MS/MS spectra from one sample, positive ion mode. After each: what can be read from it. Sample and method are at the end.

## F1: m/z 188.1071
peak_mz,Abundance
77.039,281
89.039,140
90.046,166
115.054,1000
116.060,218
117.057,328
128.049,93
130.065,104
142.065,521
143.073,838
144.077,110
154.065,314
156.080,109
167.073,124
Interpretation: C12H14NO+; most likely C12H13NO as [M+H]+. No structure assigned. Estimated probability 1.00. Elutes at 112 s.
Structure candidates for C12H13NO [M+H]+, most likely first: 3-quinolin-4-ylpropan-1-ol, OCCCc1ccnc2ccccc12: 43%; something else: 57%
Peak formulas, by exact mass: 77.039 C6H5+ loss of C6H9NO; 89.039 C7H5+ loss of C5H9NO; 90.046 C7H6+•; 115.054 C9H7+ loss of C3H7NO; 128.049 C9H6N+ loss of C3H8O; 130.065 C9H8N+ loss of C3H6O; 142.065 C10H8N+ loss of C2H6O; 143.073 C10H9N+•; 154.065 C11H8N+ loss of CH6O; 156.080 C11H10N+ loss of CH4O

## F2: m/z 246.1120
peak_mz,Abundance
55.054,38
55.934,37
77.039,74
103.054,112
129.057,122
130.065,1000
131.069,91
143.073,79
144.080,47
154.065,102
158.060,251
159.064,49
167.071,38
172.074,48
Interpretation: Composition C14H16NO3+; not identified further. Estimated probability 0.95. Elutes at 98 s.
Peak formulas, by exact mass: 77.039 C6H5+ loss of C8H11NO3; 103.054 C8H7+ loss of C6H9NO3; 129.057 C9H7N+•; 130.065 C9H8N+ loss of C5H8O3; 144.080 C10H10N+ loss of C4H6O3; 154.065 C11H8N+ loss of C3H8O3; 158.060 C10H8NO+ loss of C4H8O2

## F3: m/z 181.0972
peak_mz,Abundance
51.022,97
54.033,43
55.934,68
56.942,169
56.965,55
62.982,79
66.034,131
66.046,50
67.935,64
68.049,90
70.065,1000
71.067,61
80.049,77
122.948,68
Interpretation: Composition C9H13N2O2+; not identified further. Estimated probability 0.96. Elutes at 172 s.
Peak formulas, by exact mass: 51.022 C4H3+ loss of C5H10N2O2; 54.033 C3H4N+ loss of C6H9NO2; 66.034 C4H4N+ loss of C5H9NO2; 68.049 C4H6N+ loss of C5H7NO2; 70.065 C4H8N+ loss of C5H5NO2; 80.049 C5H6N+ loss of C4H7NO2

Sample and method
Listed for the study as a whole: bacterial community associated with wheatgrass, Agropyron cristatum
MS platform: Agilent iFunnel 6550 Q-ToF LC/MS System
Study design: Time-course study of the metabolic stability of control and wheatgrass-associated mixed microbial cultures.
Material: mixed microbial culture
Project: Metabolic output from Wheatgrass Mixed Microbial Culture
Repository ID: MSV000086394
